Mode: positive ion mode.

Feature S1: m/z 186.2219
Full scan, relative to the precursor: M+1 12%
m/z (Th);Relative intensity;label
57.070;8;C4H9+
74.097;10;C4H12N+
123.081;13;
126.055;13;
130.159;60;C8H20N+
151.075;23;
168.102;7;
186.222;999;C12H28N+ (precursor)
Result: Composition C12H28N+; not identified further. Estimated probability 0.99. RT = 1.6 min CE 30.

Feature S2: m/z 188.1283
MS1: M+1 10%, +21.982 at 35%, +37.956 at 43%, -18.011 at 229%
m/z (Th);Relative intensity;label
55.055;33;C4H7+
67.054;41;C5H7+
79.054;52;C6H7+
83.086;84;C6H11+
84.081;31;C5H10N+
97.101;185;C7H13+
107.086;220;C8H11+
109.101;28;C8H13+
110.024;54;
124.112;145;C8H14N+
125.096;302;C8H13O+
135.081;188;C9H11O+
142.123;207;C8H16NO+
152.107;60;C9H14NO+
153.091;200;C9H13O2+
164.982;76;
170.118;999;C9H16NO2+
171.102;30;C9H15O3+
171.121;78;
Result: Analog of Azelaic acid (O=C(O)CCCCCCCC(=O)O); mass difference -0.9840, +HN -O. Likely C9H17NO3, observed as [M+H]+. The scaffold is a hypothesis. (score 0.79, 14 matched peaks). RT = 1.7 min CE 30.

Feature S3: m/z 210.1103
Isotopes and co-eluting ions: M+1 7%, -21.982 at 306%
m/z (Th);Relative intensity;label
55.055;36;C4H7+
70.065;74;C4H8N+
91.093;19;
95.029;20;
95.049;90;C6H7O+
96.044;21;
98.060;124;C5H8NO+
99.068;723;
100.946;17;
103.058;136;
105.045;22;
116.053;66;
118.068;41;
119.053;19;
128.839;16;
130.070;18;
138.182;16;
141.001;169;
144.048;28;
145.056;76;
165.139;22;
182.166;32;
210.110;999;C9H17NNaO3+ (precursor)
Result: Composition C9H17NNaO3+; not identified further. This ion alone may not settle the call. Estimated probability 0.90. RT = 1.7 min CE 30.

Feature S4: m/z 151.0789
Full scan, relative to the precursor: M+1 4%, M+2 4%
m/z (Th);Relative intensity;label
65.006;28;
69.070;999;C5H9+
87.081;205;C5H11O+
89.060;274;C4H9O2+
123.081;21;
133.068;277;C6H13OS+
151.078;122;C6H15O2S+ (precursor)
Result: Likely formula C6H14O2S ([M+H]+, ion C6H15O2S+). Estimated probability 0.99. RT = 1.7 min CE 30.
Structure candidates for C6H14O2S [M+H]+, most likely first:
5-methylsulfinylpentan-1-ol, CS(=O)CCCCCO 19%
2-methyl-4-methylsulfinylbutan-2-ol, CS(=O)CCC(C)(C)O 7%
CC(O)CCC[S+](C)[O-] (in silico) 3%
CCCC(O)C[S+](C)[O-] (in silico) 3%
something else 68%

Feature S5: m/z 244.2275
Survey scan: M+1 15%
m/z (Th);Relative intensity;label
56.050;14;
57.070;9;
100.076;470;C5H10NO+
104.071;22;C4H10NO2+
226.180;13;
226.217;41;C14H28NO+
244.227;999;C14H30NO2+ (precursor)
Result: Likely formula C14H29NO2 ([M+H]+, ion C14H30NO2+). Estimated probability 0.95. RT = 1.7 min CE 30.

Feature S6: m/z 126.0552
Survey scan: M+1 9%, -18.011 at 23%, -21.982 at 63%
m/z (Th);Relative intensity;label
80.050;17;
98.060;19;
108.045;754;C6H6NO+
126.055;999;C6H8NO2+ (precursor)
Result: Likely formula C6H7NO2 ([M+H]+, ion C6H8NO2+). Estimated probability 0.94. RT = 1.7 min CE 30.
Structure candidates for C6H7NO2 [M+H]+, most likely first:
4-Aminocatechol, Nc1ccc(O)c(O)c1 18%
3-aminobenzene-1,2-diol, Nc1cccc(O)c1O 3%
something else 79%

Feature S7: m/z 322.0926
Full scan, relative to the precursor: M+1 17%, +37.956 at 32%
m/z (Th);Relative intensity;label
146.060;999;C9H8NO+
164.071;77;C9H10NO2+
174.055;53;C10H8NO2+
234.076;24;
258.077;31;
276.087;50;C14H14NO5+
304.083;36;
322.093;272;C15H16NO7+ (precursor)
Result: Composition C15H16NO7+; not identified further. Estimated probability 1.00. RT = 1.7 min CE 30.
Structure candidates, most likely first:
O=C1OC2C(O)COC2(O)C1(O)Cc1c[nH]c2cccc(O)c12 as [M+H]+ (in silico) 8%
O=C(OC1=C(CO)N=C2C=CC=CC21)C1OC(O)(CO)C(O)C1O as [M+H-H2O]+ 3%
something else 89%

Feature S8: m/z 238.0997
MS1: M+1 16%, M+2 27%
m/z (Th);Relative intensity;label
125.015;344;C7H6Cl+ chlorobenzyl
152.026;31;C8H7ClN+
163.031;64;C10H8Cl+
174.004;21;
179.062;379;C11H12Cl+
189.047;16;C12H10Cl+
207.058;487;C12H12ClO+
220.089;434;C13H15ClN+
220.229;21;
238.100;999;C13H17ClNO+ (precursor)
Result: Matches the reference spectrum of Ketamine. Formula C13H16ClNO, ion [M+H]+, structure CNC1(c2ccccc2Cl)CCCCC1=O. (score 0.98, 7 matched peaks). RT = 1.8 min CE 30.

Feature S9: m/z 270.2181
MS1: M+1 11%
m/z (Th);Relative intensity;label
210.186;999;C13H24NO+
227.212;344;C13H27N2O+
253.191;21;
Result: Likely formula C14H27N3O2 ([M+H]+, ion C14H28N3O2+). Estimated probability 0.88. RT = 1.8 min CE 30.

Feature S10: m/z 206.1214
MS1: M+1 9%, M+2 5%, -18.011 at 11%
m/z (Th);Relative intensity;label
55.055;72;C4H7+
81.070;29;
95.085;32;
97.101;162;C7H13+
123.081;47;C8H11O+
125.096;88;C8H13O+
161.100;59;C8H17OS+
189.095;999;C9H17O2S+
206.121;93;C9H20NO2S+ (precursor)
Result: Composition C9H20NO2S+; not identified further. Estimated probability 0.99. RT = 1.8 min CE 30.

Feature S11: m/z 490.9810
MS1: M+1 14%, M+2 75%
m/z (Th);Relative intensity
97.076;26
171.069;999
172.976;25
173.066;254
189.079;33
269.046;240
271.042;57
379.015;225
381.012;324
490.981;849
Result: Unknown. RT = 1.8 min CE 30.

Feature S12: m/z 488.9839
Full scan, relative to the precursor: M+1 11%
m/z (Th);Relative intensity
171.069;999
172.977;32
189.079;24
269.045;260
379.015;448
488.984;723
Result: Not annotated. RT = 1.8 min CE 30.

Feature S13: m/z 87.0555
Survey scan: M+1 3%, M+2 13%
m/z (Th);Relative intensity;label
58.995;6;
59.061;24;C2H7N2+
70.029;10;C3H4NO+
72.003;8;
87.055;999;C3H7N2O+ (precursor)
Result: Likely formula C3H6N2O ([M+H]+, ion C3H7N2O+). Estimated probability 0.97. RT = 1.8 min CE 30.
Structure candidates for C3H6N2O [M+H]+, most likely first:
2-Imidazolidinone, O=C1NCCN1 29%
imidazolidin-4-one, O=C1CNCN1 4%
2-oxopropanimidamide, CC(=O)C(=N)N 4%
something else 63%

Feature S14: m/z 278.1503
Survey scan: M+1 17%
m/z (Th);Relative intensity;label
56.050;36;
70.065;519;C4H8N+
100.076;52;C5H10NO+
111.092;32;
115.087;43;C5H11N2O+
127.087;43;C6H11N2O+
129.103;309;C6H13N2O+
132.082;28;
141.102;502;C7H13N2O+
164.071;999;C9H10NO2+
176.071;387;C10H10NO2+
217.097;31;
219.113;29;
235.108;265;C12H15N2O3+
247.108;143;C13H15N2O3+
260.140;299;C14H18N3O2+
271.994;25;
278.150;884;C14H20N3O3+ (precursor)
Result: Likely formula C14H19N3O3 ([M+H]+, ion C14H20N3O3+). Estimated probability 0.92. RT = 1.9 min CE 30.

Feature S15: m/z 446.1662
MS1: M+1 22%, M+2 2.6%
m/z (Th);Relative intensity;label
69.034;171;C4H5O+
85.029;34;
89.060;95;C4H9O2+
95.013;999;C5H3O2+
105.846;24;
109.029;464;C6H5O2+
109.858;24;
113.024;120;C5H5O3+
127.039;511;C6H7O3+
133.086;29;
145.050;51;C6H9O4+
179.034;205;C9H7O4+
212.919;158;
212.945;102;
221.045;162;C11H9O5+
257.066;729;C11H13O7+
308.795;27;
Result: Likely formula C19H24O11 ([M+NH4]+, ion C19H28NO11+). Estimated probability 0.98. RT = 1.9 min CE 30.

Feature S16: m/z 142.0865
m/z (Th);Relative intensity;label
70.065;519;C4H8N+
78.958;128;
83.085;230;C6H11+
96.081;599;C6H10N+
97.101;211;
114.092;230;C6H12NO+
124.076;195;C7H10NO+
142.086;999;C7H12NO2+ (precursor)
Result: Composition C7H12NO2+; not identified further. Estimated probability 1.00. RT = 1.9 min CE 30.

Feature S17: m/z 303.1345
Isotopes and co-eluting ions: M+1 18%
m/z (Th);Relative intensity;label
122.060;39;
124.076;25;
137.060;62;C8H9O2+
140.071;102;C7H10NO2+
141.079;94;
142.086;237;C7H12NO2+
162.055;999;C9H8NO2+
243.114;28;
258.114;44;
261.123;82;C14H17N2O3+
279.135;50;
285.124;35;
286.108;42;C16H16NO4+
303.134;286;C16H19N2O4+ (precursor)
Result: Likely formula C16H18N2O4 ([M+H]+, ion C16H19N2O4+). Estimated probability 0.85. RT = 1.9 min CE 30.

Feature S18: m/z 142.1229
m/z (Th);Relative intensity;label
68.955;214;
70.065;386;C4H8N+
83.086;187;C6H11+
96.081;999;C6H10N+
114.092;377;C6H12NO+
123.884;220;
124.076;336;
125.096;273;C8H13O+
142.123;308;C8H16NO+ (precursor)
Result: Composition C8H16NO+; not identified further. Estimated probability 0.99. RT = 1.9 min CE 30.

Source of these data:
Sample origin: Arabidopsis thaliana
Mass spectrometer: Thermo Q Exactive HF hybrid Orbitrap
Sample: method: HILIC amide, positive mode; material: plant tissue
Title: Arabidopsis Nit1 knockout metabolomics
Accession: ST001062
